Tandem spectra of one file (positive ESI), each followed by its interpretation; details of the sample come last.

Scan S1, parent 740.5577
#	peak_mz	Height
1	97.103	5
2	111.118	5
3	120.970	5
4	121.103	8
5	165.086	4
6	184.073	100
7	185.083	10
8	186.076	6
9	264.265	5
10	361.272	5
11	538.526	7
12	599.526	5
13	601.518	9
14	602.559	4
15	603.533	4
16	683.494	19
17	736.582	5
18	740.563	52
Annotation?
Lipid: PC O-34:4 (C42H78NO7P, [M+H]+). Sum composition; the individual chains are not resolved. RT 10.5 min.
Peak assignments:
- 740.563 C42H79NO7P+ precursor
- 603.533 C39H71O4+
- 601.518 C39H69O4+
- 361.272 C23H37O3+
- 185.083 C12H11NO+•
- 184.073 C5H15NO4P+

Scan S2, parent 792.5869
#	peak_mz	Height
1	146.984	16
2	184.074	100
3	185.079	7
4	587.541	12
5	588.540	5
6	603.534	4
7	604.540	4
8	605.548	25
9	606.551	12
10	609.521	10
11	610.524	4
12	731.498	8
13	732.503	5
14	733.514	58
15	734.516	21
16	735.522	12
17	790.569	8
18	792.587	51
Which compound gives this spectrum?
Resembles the [M+Na]+ spectrum of PC 36:1 (m/z 810.5983); the precursor differs by -H2O. Ion formula C44H84NNaO7P+. Treat the relationship as a lead only. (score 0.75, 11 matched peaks). RT 8.9 min.
Peak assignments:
- 792.587 C44H84NNaO7P+ precursor
- 733.514 C41H75NaO7P+ (C3H9N lost)
- 587.541 C39H71O3+
- 146.984 C4H4O4P+

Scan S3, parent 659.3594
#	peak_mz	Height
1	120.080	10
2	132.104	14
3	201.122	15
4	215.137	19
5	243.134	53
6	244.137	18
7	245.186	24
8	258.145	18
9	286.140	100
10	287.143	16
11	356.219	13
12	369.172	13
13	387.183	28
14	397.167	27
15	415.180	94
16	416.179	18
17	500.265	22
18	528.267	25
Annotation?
Ion C29H51N6O11+, likely [M+H]+ of C29H50N6O11; structure open. RT 3.9 min.
Peak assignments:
- 397.167 C12H25N6O9+
- 369.172 C11H25N6O8+
- 356.219 C17H30N3O5+
- 286.140 C12H20N3O5+
- 258.145 C11H20N3O4+
- 245.186 C12H25N2O3+
- 201.122 C9H17N2O3+
- 120.080 C8H10N+

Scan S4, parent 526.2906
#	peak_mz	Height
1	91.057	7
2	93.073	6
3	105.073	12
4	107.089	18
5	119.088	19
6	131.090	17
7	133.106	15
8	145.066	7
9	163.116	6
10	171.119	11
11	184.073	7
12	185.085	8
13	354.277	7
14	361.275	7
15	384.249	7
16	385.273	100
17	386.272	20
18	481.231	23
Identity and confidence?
Ion formula C27H45NO7P+; adduct and structure open. RT 6.4 min.
Peak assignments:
- 385.273 C25H37O3+
- 384.249 C17H39NO6P+
- 361.275 C23H37O3+
- 184.073 C5H15NO4P+
- 145.066 C10H9O+

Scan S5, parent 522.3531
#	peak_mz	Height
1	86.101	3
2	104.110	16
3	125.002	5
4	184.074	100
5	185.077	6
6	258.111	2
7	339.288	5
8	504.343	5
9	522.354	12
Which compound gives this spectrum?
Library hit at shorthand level: LPC 18:1 | C26H52NO7P | [M+H]+. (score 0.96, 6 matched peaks). RT 6.9 min.
Peak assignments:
- 522.354 C26H53NO7P+ precursor
- 504.343 C26H51NO6P+ (H2O lost)
- 339.288 C21H39O3+
- 184.074 C5H15NO4P+

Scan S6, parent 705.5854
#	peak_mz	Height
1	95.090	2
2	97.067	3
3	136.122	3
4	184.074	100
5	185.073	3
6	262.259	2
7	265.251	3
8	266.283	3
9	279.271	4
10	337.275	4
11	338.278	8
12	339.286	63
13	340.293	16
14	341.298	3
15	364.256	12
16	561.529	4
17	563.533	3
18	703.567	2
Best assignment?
Fragments are those of a sphingomyelin. Mass fits SM 34:0;O2, C39H81N2O6P, as [M+H]+. RT 8.7 min.
Peak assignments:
- 184.074 C5H15NO4P+

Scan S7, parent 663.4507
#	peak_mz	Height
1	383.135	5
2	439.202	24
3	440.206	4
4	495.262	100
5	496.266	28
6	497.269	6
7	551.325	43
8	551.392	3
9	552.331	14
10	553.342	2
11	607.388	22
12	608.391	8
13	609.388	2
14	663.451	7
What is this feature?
Ion formula C42H64O4P+; adduct and structure open. RT 13.1 min.
Peak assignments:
- 663.451 C42H64O4P+ precursor
- 607.388 C38H56O4P+ (C4H8 lost)
- 551.325 C34H48O4P+
- 495.262 C30H40O4P+
- 439.202 C26H32O4P+

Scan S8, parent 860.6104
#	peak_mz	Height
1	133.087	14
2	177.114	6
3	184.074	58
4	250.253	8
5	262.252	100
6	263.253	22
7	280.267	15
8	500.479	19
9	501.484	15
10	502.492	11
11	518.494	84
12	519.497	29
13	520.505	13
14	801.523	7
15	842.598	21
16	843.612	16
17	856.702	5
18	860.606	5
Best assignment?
[M+H]+ of PC 42:7, C50H86NO8P (rule-based lipid annotation). RT 9.8 min.
Peak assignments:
- 860.606 C50H87NO8P+ precursor
- 843.612 C50H86NO7P+•
- 520.505 C34H66NO2+
- 518.494 C34H64NO2+
- 262.252 C18H32N+
- 250.253 C17H32N+
- 184.074 C5H15NO4P+

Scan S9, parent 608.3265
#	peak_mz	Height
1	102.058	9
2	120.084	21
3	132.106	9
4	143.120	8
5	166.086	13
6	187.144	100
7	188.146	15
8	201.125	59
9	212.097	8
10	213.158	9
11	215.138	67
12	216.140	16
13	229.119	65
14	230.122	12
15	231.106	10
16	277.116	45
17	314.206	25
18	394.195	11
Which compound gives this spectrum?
Ion C29H46N5O9+, likely [M+H]+ of C29H45N5O9; structure open. Class: Carboxylic acids and derivatives. RT 3.8 min.
Peak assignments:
- 394.195 C19H28N3O6+
- 314.206 C15H28N3O4+
- 229.119 C10H17N2O4+
- 215.138 C10H19N2O3+
- 201.125 C12H15N3+•
- 187.144 C9H19N2O2+
- 166.086 C9H12NO2+
Candidates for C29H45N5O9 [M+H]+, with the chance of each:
- CCC(C)C(NC(=O)C(N)C(C)O)C(=O)NC(C(=O)NC(CCC(=O)O)C(=O)NC(Cc1ccccc1)C(=O)O)C(C)C (in silico) (9%)
- CC(C)CC(NC(=O)C(N)C(C)O)C(=O)NC(C(=O)NC(CCC(=O)O)C(=O)NC(Cc1ccccc1)C(=O)O)C(C)C (in silico) (3%)
- not listed (88%)

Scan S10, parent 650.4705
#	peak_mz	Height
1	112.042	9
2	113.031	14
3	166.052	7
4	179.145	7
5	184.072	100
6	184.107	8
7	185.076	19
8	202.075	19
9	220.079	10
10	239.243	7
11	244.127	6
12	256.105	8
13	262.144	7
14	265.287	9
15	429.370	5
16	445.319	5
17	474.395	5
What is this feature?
Fragments are those of a phosphatidylcholine. Mass fits PC 26:0, C34H68NO8P, as [M+H]+. RT 9.7 min.
Peak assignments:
- 265.287 C19H37+
- 262.144 C15H20NO3+
- 184.072 C5H15NO4P+

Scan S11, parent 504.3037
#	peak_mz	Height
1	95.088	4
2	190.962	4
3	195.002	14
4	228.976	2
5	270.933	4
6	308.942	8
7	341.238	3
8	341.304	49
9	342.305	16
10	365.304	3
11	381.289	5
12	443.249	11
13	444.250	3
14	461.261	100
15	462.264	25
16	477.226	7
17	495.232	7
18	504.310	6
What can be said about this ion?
Tentative: LPE 18:0 (C23H48NO7P, [M+Na]+). The spectrum gives chain length, not branching or attachment site. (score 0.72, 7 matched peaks). RT 7.3 min.
Peak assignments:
- 504.310 C23H48NNaO7P+ precursor
- 461.261 C21H43NaO7P+ (C2H5N lost)
- 341.304 C21H41O3+
- 195.002 C3H9NaO6P+

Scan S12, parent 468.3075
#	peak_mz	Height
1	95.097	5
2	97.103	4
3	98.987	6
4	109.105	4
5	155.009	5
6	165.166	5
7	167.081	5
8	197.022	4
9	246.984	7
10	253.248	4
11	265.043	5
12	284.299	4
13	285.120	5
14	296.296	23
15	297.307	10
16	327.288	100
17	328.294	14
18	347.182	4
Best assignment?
[M+H]+ of LPE 17:0, C22H46NO7P (rule-based lipid annotation). The spectrum gives chain length, not branching or attachment site. RT 6.9 min.
Peak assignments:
- 327.288 C20H39O3+
- 296.296 C19H38NO+

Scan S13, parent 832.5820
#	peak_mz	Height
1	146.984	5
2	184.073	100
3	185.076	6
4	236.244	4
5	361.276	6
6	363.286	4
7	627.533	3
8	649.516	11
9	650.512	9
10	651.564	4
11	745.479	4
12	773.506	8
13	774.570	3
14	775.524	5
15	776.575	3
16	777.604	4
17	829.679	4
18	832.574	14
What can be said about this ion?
[M+H]+ of PC 40:7, C48H82NO8P. RT 8.5 min.
Peak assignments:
- 775.524 C45H76O8P+ (C3H7N lost)
- 184.073 C5H15NO4P+
- 146.984 C4H4O4P+

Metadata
Species: Homo sapiens
Mass spectrometer: maXis
Study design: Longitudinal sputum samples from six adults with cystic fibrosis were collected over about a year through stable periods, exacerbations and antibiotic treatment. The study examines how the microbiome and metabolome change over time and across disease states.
Extract: ethyl acetate and methanol
Method: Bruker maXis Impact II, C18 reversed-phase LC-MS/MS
Material: sputum
Clinical group: cystic fibrosis
Study: Longitudinal CF Sputum Samples
Repository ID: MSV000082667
